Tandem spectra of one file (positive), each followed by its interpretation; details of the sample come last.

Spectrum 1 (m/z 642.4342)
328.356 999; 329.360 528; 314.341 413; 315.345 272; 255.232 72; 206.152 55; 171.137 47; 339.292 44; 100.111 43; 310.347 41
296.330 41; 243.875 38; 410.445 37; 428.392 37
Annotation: No annotation. Retention time: 41.9 min.

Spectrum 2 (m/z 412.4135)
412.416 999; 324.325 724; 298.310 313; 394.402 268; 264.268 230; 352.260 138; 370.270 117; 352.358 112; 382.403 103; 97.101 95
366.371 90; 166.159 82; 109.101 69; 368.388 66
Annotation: C26H54NO2+; most likely C26H53NO2 as [M+H]+. No structure assigned. Confidence 0.94. Retention time: 41.9 min.
Peaks:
- 97.101 = C7H13+
- 109.101 = C8H13+
- 166.159 = C11H20N+
- 298.310 = C19H40NO+
- 324.325 = C21H42NO+
- 352.358 = C23H46NO+
- 366.371 = C24H48NO+
- 368.388 = C24H50NO+
- 382.403 = C25H52NO+
- 394.402 = C26H52NO+
- 412.416 = C26H54NO2+ (precursor)

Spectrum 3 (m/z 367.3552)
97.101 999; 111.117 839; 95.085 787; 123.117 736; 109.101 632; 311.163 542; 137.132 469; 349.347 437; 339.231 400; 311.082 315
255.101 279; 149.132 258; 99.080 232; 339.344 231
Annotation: Composition C24H47O2+; not identified further. Confidence 0.99. Retention time: 42.6 min.
Peaks:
- 95.085 = C7H11+
- 97.101 = C7H13+
- 99.080 = C6H11O+
- 109.101 = C8H13+
- 111.117 = C8H15+
- 123.117 = C9H15+
- 137.132 = C10H17+
- 149.132 = C11H17+
- 349.347 = C24H45O+

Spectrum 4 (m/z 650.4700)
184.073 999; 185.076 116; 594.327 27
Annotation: PC 26:0, C34H68NO8P, [M+H]+; phosphatidylcholine by its class-specific fragments. Sum composition; the individual chains are not resolved. Retention time: 42.7 min.
Peaks:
- 184.073 = C5H15NO4P+

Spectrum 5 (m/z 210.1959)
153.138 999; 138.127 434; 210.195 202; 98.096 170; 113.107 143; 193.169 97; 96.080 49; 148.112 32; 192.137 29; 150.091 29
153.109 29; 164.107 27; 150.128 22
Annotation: C12H24N3+; most likely C12H23N3 as [M+H]+. No structure assigned. Confidence 0.85. Retention time: 42.8 min.
Peaks:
- 96.080 = C6H10N+
- 98.096 = C6H12N+
- 113.107 = C6H13N2+
- 138.127 = C9H16N+
- 153.138 = C9H17N2+
- 193.169 = C12H21N2+
- 210.195 = C12H24N3+ (precursor)

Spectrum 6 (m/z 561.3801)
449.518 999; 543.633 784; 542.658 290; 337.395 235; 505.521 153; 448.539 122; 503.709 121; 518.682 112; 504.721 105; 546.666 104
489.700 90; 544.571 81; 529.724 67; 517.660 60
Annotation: No confident match or formula. Retention time: 43.3 min.

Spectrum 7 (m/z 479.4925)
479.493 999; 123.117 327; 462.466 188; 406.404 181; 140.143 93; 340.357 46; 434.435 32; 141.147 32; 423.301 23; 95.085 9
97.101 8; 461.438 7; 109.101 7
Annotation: C31H63N2O+; most likely C31H62N2O as [M+H]+. No structure assigned. Confidence 0.98. Retention time: 43.5 min.
Peaks:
- 123.117 = C9H15+
- 140.143 = C9H18N+
- 340.357 = C22H46NO+
- 406.404 = C27H52NO+
- 434.435 = C29H56NO+
- 462.466 = C31H60NO+
- 479.493 = C31H63N2O+ (precursor)
Possible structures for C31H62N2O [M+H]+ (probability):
- CCCCCCCCCCCCCCCCCCCCCC(=O)NC1CC(C)(C)NC(C)(C)C1 (in silico) (0.22)
- none of these (0.78)

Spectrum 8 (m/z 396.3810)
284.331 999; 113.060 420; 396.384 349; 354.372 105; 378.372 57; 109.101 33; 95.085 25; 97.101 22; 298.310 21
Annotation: Best ion formula, uncertain: C25H50NO2+. Confidence 0.69. Retention time: 43.5 min.
Peaks:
- 113.060 = C6H9O2+
- 284.331 = C19H42N+
- 354.372 = C23H48NO+
- 378.372 = C25H48NO+
- 396.384 = C25H50NO2+ (precursor)

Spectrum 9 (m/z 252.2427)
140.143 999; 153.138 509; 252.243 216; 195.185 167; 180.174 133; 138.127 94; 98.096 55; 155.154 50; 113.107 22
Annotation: C15H30N3+; most likely C15H29N3 as [M+H]+. No structure assigned. Confidence 0.98. Retention time: 43.7 min.
Peaks:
- 98.096 = C6H12N+
- 138.127 = C9H16N+
- 140.143 = C9H18N+
- 153.138 = C9H17N2+
- 155.154 = C9H19N2+
- 180.174 = C12H22N+
- 195.185 = C12H23N2+
- 252.243 = C15H30N3+ (precursor)

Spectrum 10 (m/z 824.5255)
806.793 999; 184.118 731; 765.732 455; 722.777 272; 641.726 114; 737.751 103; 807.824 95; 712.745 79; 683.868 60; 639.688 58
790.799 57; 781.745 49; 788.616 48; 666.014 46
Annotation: Unknown. Retention time: 43.7 min.

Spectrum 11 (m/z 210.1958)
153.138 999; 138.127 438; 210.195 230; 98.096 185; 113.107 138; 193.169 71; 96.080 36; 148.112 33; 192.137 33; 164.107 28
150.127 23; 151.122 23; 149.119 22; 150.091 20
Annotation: C12H24N3+; most likely C12H23N3 as [M+H]+. No structure assigned. Confidence 0.85. Retention time: 43.8 min.
Peaks:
- 98.096 = C6H12N+
- 113.107 = C6H13N2+
- 138.127 = C9H16N+
- 153.138 = C9H17N2+
- 193.169 = C12H21N2+
- 210.195 = C12H24N3+ (precursor)

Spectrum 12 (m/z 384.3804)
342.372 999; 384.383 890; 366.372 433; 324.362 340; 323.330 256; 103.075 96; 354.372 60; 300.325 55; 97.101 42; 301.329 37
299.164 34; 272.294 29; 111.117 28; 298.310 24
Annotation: Best ion formula, uncertain: C24H50NO2+. Confidence 0.78. Retention time: 43.9 min.
Peaks:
- 97.101 = C7H13+
- 103.075 = C5H11O2+
- 300.325 = C19H42NO+
- 323.330 = C22H43O+
- 324.362 = C22H46N+
- 342.372 = C22H48NO+
- 354.372 = C23H48NO+
- 366.372 = C24H48NO+
- 384.383 = C24H50NO2+ (precursor)

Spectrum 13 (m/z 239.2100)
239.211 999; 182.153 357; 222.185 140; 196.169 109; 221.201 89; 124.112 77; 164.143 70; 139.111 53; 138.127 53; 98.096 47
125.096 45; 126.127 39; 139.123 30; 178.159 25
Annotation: C14H27N2O+; most likely C14H26N2O as [M+H]+. No structure assigned. Confidence 0.71. Retention time: 44.0 min.
Peaks:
- 98.096 = C6H12N+
- 124.112 = C8H14N+
- 125.096 = C8H13O+
- 126.127 = C8H16N+
- 138.127 = C9H16N+
- 139.111 = C9H15O+
- 139.123 = C8H15N2+
- 164.143 = C11H18N+
- 178.159 = C12H20N+
- 182.153 = C11H20NO+
- 196.169 = C12H22NO+
- 221.201 = C14H25N2+
- 222.185 = C14H24NO+
- 239.211 = C14H27N2O+ (precursor)

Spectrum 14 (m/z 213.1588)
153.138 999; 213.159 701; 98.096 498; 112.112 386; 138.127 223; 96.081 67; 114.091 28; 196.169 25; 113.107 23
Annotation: C11H21N2O2+; most likely C11H20N2O2 as [M+H]+. No structure assigned. Confidence 0.90. Retention time: 44.0 min.
Peaks:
- 96.081 = C6H10N+
- 98.096 = C6H12N+
- 112.112 = C7H14N+
- 138.127 = C9H16N+
- 153.138 = C9H17N2+
- 213.159 = C11H21N2O2+ (precursor)

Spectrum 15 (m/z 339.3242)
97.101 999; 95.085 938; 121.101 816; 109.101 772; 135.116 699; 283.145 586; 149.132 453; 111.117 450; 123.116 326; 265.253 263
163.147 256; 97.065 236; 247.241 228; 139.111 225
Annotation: Composition C22H43O2+; not identified further. Confidence 0.98. Retention time: 44.2 min.
Peaks:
- 95.085 = C7H11+
- 97.065 = C6H9O+
- 97.101 = C7H13+
- 109.101 = C8H13+
- 111.117 = C8H15+
- 121.101 = C9H13+
- 123.116 = C9H15+
- 135.116 = C10H15+
- 139.111 = C9H15O+
- 149.132 = C11H17+
- 163.147 = C12H19+
- 265.253 = C18H33O+

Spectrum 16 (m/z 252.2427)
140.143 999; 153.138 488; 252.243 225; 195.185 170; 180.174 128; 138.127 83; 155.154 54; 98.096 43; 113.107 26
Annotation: C15H30N3+; most likely C15H29N3 as [M+H]+. No structure assigned. Confidence 0.98. Retention time: 44.7 min.
Peaks:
- 98.096 = C6H12N+
- 138.127 = C9H16N+
- 140.143 = C9H18N+
- 153.138 = C9H17N2+
- 155.154 = C9H19N2+
- 180.174 = C12H22N+
- 195.185 = C12H23N2+
- 252.243 = C15H30N3+ (precursor)

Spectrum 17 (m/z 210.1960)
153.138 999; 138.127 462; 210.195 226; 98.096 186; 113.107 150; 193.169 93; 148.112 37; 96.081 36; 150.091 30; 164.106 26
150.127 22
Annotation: C12H24N3+; most likely C12H23N3 as [M+H]+. No structure assigned. Confidence 0.85. Retention time: 44.8 min.
Peaks:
- 98.096 = C6H12N+
- 113.107 = C6H13N2+
- 138.127 = C9H16N+
- 153.138 = C9H17N2+
- 193.169 = C12H21N2+
- 210.195 = C12H24N3+ (precursor)

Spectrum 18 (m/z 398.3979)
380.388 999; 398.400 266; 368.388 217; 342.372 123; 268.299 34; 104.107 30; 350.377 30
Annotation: C25H52NO2+; most likely C25H51NO2 as [M+H]+. No structure assigned. Confidence 0.90. Retention time: 45.0 min.
Peaks:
- 342.372 = C22H48NO+
- 368.388 = C24H50NO+
- 380.388 = C25H50NO+
- 398.400 = C25H52NO2+ (precursor)

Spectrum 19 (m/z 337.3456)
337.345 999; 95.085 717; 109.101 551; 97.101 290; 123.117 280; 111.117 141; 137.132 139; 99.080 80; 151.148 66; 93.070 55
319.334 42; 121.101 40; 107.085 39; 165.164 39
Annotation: Composition C23H45O+; not identified further. Confidence 0.97. Retention time: 45.0 min.
Peaks:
- 93.070 = C7H9+
- 95.085 = C7H11+
- 97.101 = C7H13+
- 99.080 = C6H11O+
- 107.085 = C8H11+
- 109.101 = C8H13+
- 111.117 = C8H15+
- 121.101 = C9H13+
- 123.117 = C9H15+
- 137.132 = C10H17+
- 151.148 = C11H19+
- 165.164 = C12H21+
- 319.334 = C23H43+
- 337.345 = C23H45O+ (precursor)

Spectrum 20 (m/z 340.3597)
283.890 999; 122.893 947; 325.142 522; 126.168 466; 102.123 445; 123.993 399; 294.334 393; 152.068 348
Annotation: Not annotated. Retention time: 45.5 min.

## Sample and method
Species: Homo sapiens
MS platform: LTQ Orbitrap Velos
Preparation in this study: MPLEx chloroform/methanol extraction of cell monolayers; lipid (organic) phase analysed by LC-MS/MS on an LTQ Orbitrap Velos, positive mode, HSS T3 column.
Run details: method: lipidomics LC-MS/MS positive mode, HSS T3 column, LTQ Orbitrap Velos; material: primary human airway epithelial cells; treatment: mock infection; time: 0 h
Title: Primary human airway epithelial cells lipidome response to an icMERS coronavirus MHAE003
